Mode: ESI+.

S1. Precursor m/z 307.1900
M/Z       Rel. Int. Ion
307.1896  28        precursor
289.1793  10
271.1689  4
251.1274  4
249.1482  5         C15H21O3+ (loss of C3H6O)
233.1166  4
231.1379  6         C15H19O2+ (loss of C3H8O2)
213.1272  4
207.1379  40        C13H19O2+
189.1273  28        C13H17O+
187.1114  3
163.0752  3
151.0753  100       C9H11O2+
149.0959  3
145.1010  3
133.1013  3
127.0754  3
123.0806  13        C8H11O+
119.0858  3
109.1016  3
109.0651  11        C7H9O+
81.0705   3
ID: Ion formula C18H27O4+; adduct and structure open. (p = 1.00). Retention 425 s.

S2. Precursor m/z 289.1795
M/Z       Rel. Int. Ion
289.1796  100       precursor
271.1693  48        C18H23O2+ (loss of H2O)
271.1060  12
231.1379  81        C15H19O2+ (loss of C3H6O)
229.1570  26
229.1225  12        C15H17O2+ (loss of C3H8O)
219.1374  18
213.1273  39        C15H17O+ (loss of C3H8O2)
205.1223  27        C13H17O2+ (loss of C5H8O)
201.1270  13        C14H17O+ (loss of C4H8O2)
189.1277  14        C13H17O+
187.1118  19        C13H15O+
185.1320  16        C14H17+
175.0753  13        C11H11O2+
171.1172  13        C13H15+
151.0753  35        C9H11O2+
147.0805  13        C10H11O+
135.0803  14        C9H11O+
119.0859  12        C9H11+
109.0651  25        C7H9O+
90.9771   15
85.0653   13        C5H9O+
ID: Ion formula C18H25O3+; adduct and structure open. (p = 1.00). Retention 425 s.

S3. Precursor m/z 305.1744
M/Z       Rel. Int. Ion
305.1743  100       precursor
287.1649  48        C18H23O3+ (loss of H2O)
287.1289  18
269.1536  18        C18H21O2+ (loss of 2 H2O)
259.1684  19
259.1329  14        C16H19O3+ (loss of C2H6O)
245.1534  24        C16H21O2+ (loss of C2H4O2)
245.1158  13
241.1587  15        C17H21O+ (loss of CH2O2 + H2O)
227.1424  13
173.0965  14        C12H13O+
161.0961  15        C11H13O+
159.1167  19        C12H15+
157.1013  15        C12H13+
151.0754  68        C9H11O2+
149.0962  15        C10H13O+
145.1011  38        C11H13+
135.0806  15        C9H11O+
133.1010  17        C10H13+
119.0859  16        C9H11+
109.0651  62        C7H9O+
107.0858  15        C8H11+
ID: Ion formula C18H25O4+; adduct and structure open. (p = 0.98). Retention 426 s.
Ranked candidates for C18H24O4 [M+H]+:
  C=C1CCC(C2CC(=O)OC2=O)C(=O)CCC2C1CC2(C)C 15%
  CC1=CC2(C)C(C3C(C)=CC2(C)C(=O)C3(C)O)C(C)(O)C1=O 8%
  C=CC1C(C)(C)C(=O)C2CC1(C)C1C3OC(=O)CC3OC21C 4%
  CC1=CC2C3C(C(C)=C(C)C(=O)C3(C)O)C1(C)C(=O)C2(C)O 4%
  CC1CCC2C3=C1C(=O)OC3(O)C1(C)CC(=O)CC1CC2C 4%
  none of these 65%

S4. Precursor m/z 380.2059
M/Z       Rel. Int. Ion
363.1799  100       C20H27O6+ (loss of NH3)
363.1421  14
345.2069  12
345.1696  91        C20H25O5+ (loss of H2O + NH3)
327.1588  53        C20H23O4+ (loss of 2 H2O + NH3)
317.1743  51
309.1487  12        C20H21O3+ (loss of H9NO3)
303.1575  21
299.1641  57        C19H23O3+ (loss of CH7NO3)
285.1487  19        C18H21O3+ (loss of C2H9NO3)
281.1534  18        C19H21O2+ (loss of CH9NO4)
271.1693  23        C18H23O2+
257.1530  12
253.1590  15        C18H21O+
213.1272  15        C15H17O+
197.1326  12        C15H17+
185.1320  14        C14H17+
171.1166  12        C13H15+
161.0960  14        C11H13O+
133.1014  13        C10H13+
123.0807  15        C8H11O+
95.0859   20        C7H11+
ID: Ion formula C20H30NO6+; adduct and structure open. (p = 1.00). Retention 427 s.

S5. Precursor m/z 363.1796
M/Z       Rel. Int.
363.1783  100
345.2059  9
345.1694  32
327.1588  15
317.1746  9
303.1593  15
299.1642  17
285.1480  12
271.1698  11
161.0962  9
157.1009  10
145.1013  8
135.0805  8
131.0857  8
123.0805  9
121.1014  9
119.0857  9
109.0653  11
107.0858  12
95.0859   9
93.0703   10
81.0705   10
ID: No annotation. Retention 430 s.

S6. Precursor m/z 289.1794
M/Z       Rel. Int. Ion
289.1798  100       precursor
271.1694  48        C18H23O2+ (loss of H2O)
257.1288  11
253.1584  11        C18H21O+ (loss of 2 H2O)
243.1740  11        C17H23O+ (loss of CH2O2)
231.1379  75        C15H19O2+ (loss of C3H6O)
229.1560  22
219.1382  11        C14H19O2+ (loss of C4H6O)
213.1273  30        C15H17O+ (loss of C3H8O2)
205.1223  23        C13H17O2+ (loss of C5H8O)
201.1264  11
189.1273  16        C13H17O+
187.1115  18        C13H15O+
185.1328  13        C14H17+
175.0750  11        C11H11O2+
173.0965  12        C12H13O+
171.1168  13        C13H15+
151.0755  12        C9H11O2+
145.1011  12        C11H13+
135.0805  14        C9H11O+
90.9772   16
85.0653   11        C5H9O+
ID: Ion formula C18H25O3+; adduct and structure open. (p = 1.00). Retention 431 s.

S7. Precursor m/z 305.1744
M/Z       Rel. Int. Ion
305.1736  51        precursor
287.1640  17        C18H23O3+ (loss of H2O)
287.1277  8
269.1537  7         C18H21O2+ (loss of 2 H2O)
263.1640  23        C16H23O3+ (loss of C2H2O)
259.1694  7         C17H23O2+ (loss of CH2O2)
247.1328  6         C15H19O3+ (loss of C3H6O)
245.1532  10        C16H21O2+ (loss of C2H4O2)
227.1424  8
187.1113  6         C13H15O+
173.0960  8         C12H13O+
163.0757  5         C10H11O2+
161.0961  6         C11H13O+
159.1168  7         C12H15+
157.1014  5         C12H13+
153.0908  12        C9H13O2+
151.0753  100       C9H11O2+
145.1012  9         C11H13+
119.0856  6         C9H11+
111.0806  8         C7H11O+
109.0651  80        C7H9O+
107.0858  7         C8H11+
ID: Ion formula C18H25O4+; adduct and structure open. (p = 1.00). Retention 432 s.

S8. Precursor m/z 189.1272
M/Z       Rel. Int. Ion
189.1272  100       precursor
174.1037  5
171.1167  60        C13H15+ (loss of H2O)
161.1320  3         C12H17+ (loss of CO)
161.0961  5         C11H13O+ (loss of C2H4)
159.1168  10        C12H15+ (loss of CH2O)
159.0803  2
156.0934  23        C12H12+•
147.1169  13        C11H15+ (loss of C2H2O)
147.0803  9         C10H11O+ (loss of C3H6)
145.1012  18        C11H13+ (loss of C2H4O)
143.0855  5         C11H11+ (loss of C2H6O)
141.0701  2
133.1011  6         C10H13+ (loss of C3H4O)
133.0649  2
131.0856  4         C10H11+ (loss of C3H6O)
130.0776  2
119.0855  11        C9H11+ (loss of C4H6O)
117.0698  2
105.0702  6         C8H9+ (loss of C5H8O)
91.0545   3         C7H7+ (loss of C6H10O)
88.9530   2
ID: Ion formula C13H17O+; adduct and structure open. (p = 1.00). Retention 432 s.

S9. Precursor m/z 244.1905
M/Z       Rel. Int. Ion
226.1799  100       C13H24NO2+ (loss of H2O)
208.1694  12        C13H22NO+ (loss of 2 H2O)
198.1851  6         C12H24NO+ (loss of CH2O2)
181.1585  6         C12H21O+ (loss of CH5NO2)
180.1745  33        C12H22N+ (loss of CH2O2 + H2O)
173.1324  5         C13H17+ (loss of H9NO3)
163.1479  17        C12H19+ (loss of CH7NO3)
138.1277  2
135.1168  2
131.0855  2
124.1121  3
121.1013  6         C9H13+
111.0807  2
107.0858  7         C8H11+
97.1016   5         C7H13+
97.0652   2
95.0859   8         C7H11+
93.0703   3
83.0860   7         C6H11+
81.0704   9         C6H9+
ID: Ion C13H26NO3+, likely [M+H]+ of C13H25NO3; structure open. Class: Fatty Acyls. (p = 0.99). Retention 436 s.
Ranked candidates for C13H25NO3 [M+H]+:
  13-amino-13-oxotridecanoic acid, NC(=O)CCCCCCCCCCCC(=O)O (in silico) 21%
  none of these 79%

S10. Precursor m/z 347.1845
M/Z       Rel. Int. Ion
347.1840  100       precursor
329.1754  22        C20H25O4+ (loss of H2O)
329.1373  8
311.1642  9         C20H23O3+ (loss of 2 H2O)
301.1805  7         C19H25O3+ (loss of CH2O2)
287.1642  7         C18H23O3+ (loss of C2H4O2)
283.1696  11        C19H23O2+ (loss of CH2O2 + H2O)
255.1741  6         C18H23O+ (loss of C2H4O4)
171.1173  9         C13H15+
157.1015  8         C12H13+
145.1011  7         C11H13+
135.0805  11        C9H11O+
133.1016  8         C10H13+
131.0860  7         C10H11+
121.1015  8         C9H13+
121.0652  7         C8H9O+
109.1016  7         C8H13+
109.0651  9         C7H9O+
95.0861   7         C7H11+
93.0704   9         C7H9+
81.0703   9         C6H9+
79.0548   7         C6H7+
ID: Ion formula C20H27O5+; adduct and structure open. (p = 1.00). Retention 437 s.

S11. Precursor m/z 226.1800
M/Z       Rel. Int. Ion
226.1799  100       precursor
208.1694  19        C13H22NO+ (loss of H2O)
198.1852  10
181.1585  11        C12H21O+ (loss of CH3NO)
180.1746  85        C12H22N+ (loss of CH2O2)
173.1325  11        C13H17+ (loss of 2 H2O + NH3)
163.1480  37        C12H19+ (loss of CH5NO2)
138.1277  6         C9H16N+ (loss of C4H8O2)
135.1168  6         C10H15+ (loss of C3H9NO2)
124.1121  8         C8H14N+
121.1013  20        C9H13+
114.0915  6         C6H12NO+
111.0807  7         C7H11O+
110.0967  6         C7H12N+
107.0858  22        C8H11+
97.1016   16        C7H13+
97.0651   7         C6H9O+
95.0860   24        C7H11+
93.0703   13        C7H9+
83.0861   26        C6H11+
81.0704   29        C6H9+
79.0548   8         C6H7+
ID: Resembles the [M+H-H2O]+ spectrum of Brassylic acid (O=C(O)CCCCCCCCCCCC(=O)O, m/z 227.1642); the precursor differs by +HN -O. That gives C13H24NO2+. Probably O replaced by NH (such as acid to amide); the site is not known. The link is tentative. Co-elutes with S9, which gives this ion as a fragment: possibly formed in the source. Retention 437 s.

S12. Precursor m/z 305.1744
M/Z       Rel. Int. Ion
305.1744  100       precursor
287.1634  39
269.1538  10        C18H21O2+ (loss of 2 H2O)
263.1639  49        C16H23O3+ (loss of C2H2O)
259.1694  15        C17H23O2+ (loss of CH2O2)
247.1323  17
245.1531  21        C16H21O2+ (loss of C2H4O2)
229.1223  13        C15H17O2+ (loss of C3H8O2)
227.1429  11        C16H19O+ (loss of C2H6O3)
205.1222  13        C13H17O2+
203.1058  10
201.1274  17        C14H17O+
187.1113  10        C13H15O+
173.0961  30        C12H13O+
163.0752  15        C10H11O2+
161.0959  14        C11H13O+
153.0909  10        C9H13O2+
151.0753  42        C9H11O2+
145.1012  12        C11H13+
137.0597  13        C8H9O2+
109.0651  53        C7H9O+
107.0857  15        C8H11+
ID: Ion formula C18H25O4+; adduct and structure open. (p = 1.00). Retention 438 s.

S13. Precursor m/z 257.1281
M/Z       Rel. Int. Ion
257.1291  100       precursor
242.1049  58        C14H14N2O2+•
241.0970  13        C14H13N2O2+ (loss of CH4)
240.1017  8         C15H14NO2+ (loss of NH3)
229.1336  58        C14H17N2O+ (loss of CO)
229.0980  41        C13H13N2O2+ (loss of C2H4)
228.0889  44        C13H12N2O2+•
227.0821  4         C13H11N2O2+ (loss of C2H6)
214.1105  7         C13H14N2O+•
213.0654  7         C12H9N2O2+ (loss of C3H8)
212.2022  5
212.1071  19        C14H14NO+ (loss of CH3NO)
201.1394  9         C13H17N2+ (loss of C2O2)
200.0940  13        C12H12N2O+•
197.0821  8
184.1122  9         C13H14N+ (loss of C2H3NO2)
159.0806  7         C11H11O+ (loss of C4H6N2O)
133.1015  4         C10H13+
131.0860  6         C10H11+
119.0859  7         C9H11+
105.0706  4         C8H9+
91.0548   4         C7H7+
ID: Ion formula C15H17N2O2+; adduct and structure open. (p = 1.00). Retention 439 s.

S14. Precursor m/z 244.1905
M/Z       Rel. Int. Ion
226.1798  100       C13H24NO2+ (loss of H2O)
208.1693  11        C13H22NO+ (loss of 2 H2O)
198.1850  5         C12H24NO+ (loss of CH2O2)
181.1584  6         C12H21O+ (loss of CH5NO2)
180.1745  32        C12H22N+ (loss of CH2O2 + H2O)
173.1323  5         C13H17+ (loss of H9NO3)
163.1479  16        C12H19+ (loss of CH7NO3)
124.1121  3
121.1013  6         C9H13+
111.0807  3
107.0858  6         C8H11+
97.1015   5         C7H13+
97.0652   2
95.0859   7         C7H11+
93.0703   3
83.0860   7         C6H11+
81.0704   9         C6H9+
ID: Ion C13H26NO3+, likely [M+H]+ of C13H25NO3; structure open. Class: Fatty Acyls. (p = 0.99). Retention 442 s.
Ranked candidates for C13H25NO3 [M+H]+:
  13-amino-13-oxotridecanoic acid, NC(=O)CCCCCCCCCCCC(=O)O (in silico) 21%
  none of these 79%

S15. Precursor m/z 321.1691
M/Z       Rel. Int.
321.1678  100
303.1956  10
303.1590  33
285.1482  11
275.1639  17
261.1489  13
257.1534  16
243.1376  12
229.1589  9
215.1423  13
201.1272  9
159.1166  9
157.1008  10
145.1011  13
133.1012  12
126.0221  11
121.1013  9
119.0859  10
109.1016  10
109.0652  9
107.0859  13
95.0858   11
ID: Unknown. Retention 442 s.

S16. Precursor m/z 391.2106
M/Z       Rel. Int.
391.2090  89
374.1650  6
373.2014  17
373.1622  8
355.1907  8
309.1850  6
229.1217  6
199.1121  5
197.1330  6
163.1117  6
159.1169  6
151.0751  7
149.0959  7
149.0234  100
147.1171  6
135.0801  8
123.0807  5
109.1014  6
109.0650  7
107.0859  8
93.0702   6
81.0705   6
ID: Unknown. Retention 443 s.

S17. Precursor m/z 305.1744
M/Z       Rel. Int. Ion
305.1741  100       precursor
287.1643  33        C18H23O3+ (loss of H2O)
269.1518  12
263.1643  17        C16H23O3+ (loss of C2H2O)
259.1688  13        C17H23O2+ (loss of CH2O2)
247.1330  11        C15H19O3+ (loss of C3H6O)
245.1535  27        C16H21O2+ (loss of C2H4O2)
241.1582  11
231.1014  9         C14H15O3+ (loss of C4H10O)
227.1430  14        C16H19O+ (loss of C2H6O3)
203.1062  10        C13H15O2+
201.1274  10        C14H17O+
189.0909  9         C12H13O2+
185.1318  12
173.0962  12        C12H13O+
161.0959  10        C11H13O+
159.1172  11        C12H15+
151.0754  45        C9H11O2+
133.1014  10        C10H13+
119.0857  9         C9H11+
109.0651  36        C7H9O+
107.0859  12        C8H11+
ID: Ion formula C18H25O4+; adduct and structure open. (p = 1.00). Retention 444 s.

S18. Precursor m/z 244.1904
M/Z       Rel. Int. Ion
226.1800  100       C13H24NO2+ (loss of H2O)
208.1694  9         C13H22NO+ (loss of 2 H2O)
198.1852  5         C12H24NO+ (loss of CH2O2)
181.1587  6         C12H21O+ (loss of CH5NO2)
180.1746  31        C12H22N+ (loss of CH2O2 + H2O)
173.1325  5         C13H17+ (loss of H9NO3)
163.1480  16        C12H19+ (loss of CH7NO3)
138.1276  2
135.1169  2
124.1122  2
121.1014  6         C9H13+
111.0807  2
107.0859  7         C8H11+
97.1016   5         C7H13+
97.0653   3
95.0860   8         C7H11+
93.0703   4
83.0861   7         C6H11+
81.0704   10        C6H9+
ID: Ion C13H26NO3+, likely [M+H]+ of C13H25NO3; structure open. (p = 0.99). Retention 448 s.
Ranked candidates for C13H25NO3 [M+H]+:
  13-amino-13-oxotridecanoic acid, NC(=O)CCCCCCCCCCCC(=O)O (in silico) 21%
  none of these 79%

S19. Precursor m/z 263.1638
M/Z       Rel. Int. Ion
263.1639  100       precursor
245.1536  11        C16H21O2+ (loss of H2O)
245.1161  5
227.1429  4         C16H19O+ (loss of 2 H2O)
207.1014  9         C12H15O3+ (loss of C4H8)
203.1429  10        C14H19O+ (loss of C2H4O2)
189.0909  8         C12H13O2+ (loss of C4H10O)
185.1324  5         C14H17+ (loss of C2H6O3)
163.0755  4         C10H11O2+
161.0961  11        C11H13O+
159.1167  6         C12H15+
157.1012  6         C12H13+
147.0804  13        C10H11O+
145.1010  4         C11H13+
143.0858  4         C11H11+
135.0804  6         C9H11O+
133.1014  8         C10H13+
119.0858  8         C9H11+
107.0859  4         C8H11+
105.0704  4         C8H9+
83.0496   3         C5H7O+
81.0705   4         C6H9+
ID: Ion formula C16H23O3+; adduct and structure open. (p = 1.00). Retention 448 s.

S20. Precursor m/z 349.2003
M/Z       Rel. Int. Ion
349.1997  100       precursor
331.1906  44        C20H27O4+ (loss of H2O)
331.1536  15
313.1803  19        C20H25O3+ (loss of 2 H2O)
285.1849  16        C19H25O2+ (loss of CH2O2 + H2O)
271.1700  12        C18H23O2+ (loss of C2H6O3)
215.1076  14        C14H15O2+
207.1012  19        C12H15O3+
161.0954  13
159.1165  15        C12H15+
151.0755  39        C9H11O2+
137.0961  14        C9H13O+
135.0801  19        C9H11O+
123.0806  15        C8H11O+
119.0857  17        C9H11+
109.1013  16        C8H13+
109.0650  13        C7H9O+
107.0858  19        C8H11+
105.0704  15        C8H9+
95.0859   18        C7H11+
93.0703   12        C7H9+
81.0705   21        C6H9+
ID: Ion formula C20H29O5+; adduct and structure open. (p = 1.00). Retention 448 s.

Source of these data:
Source given for the study: environmental samples
Instrument: Q Exactive
Preparation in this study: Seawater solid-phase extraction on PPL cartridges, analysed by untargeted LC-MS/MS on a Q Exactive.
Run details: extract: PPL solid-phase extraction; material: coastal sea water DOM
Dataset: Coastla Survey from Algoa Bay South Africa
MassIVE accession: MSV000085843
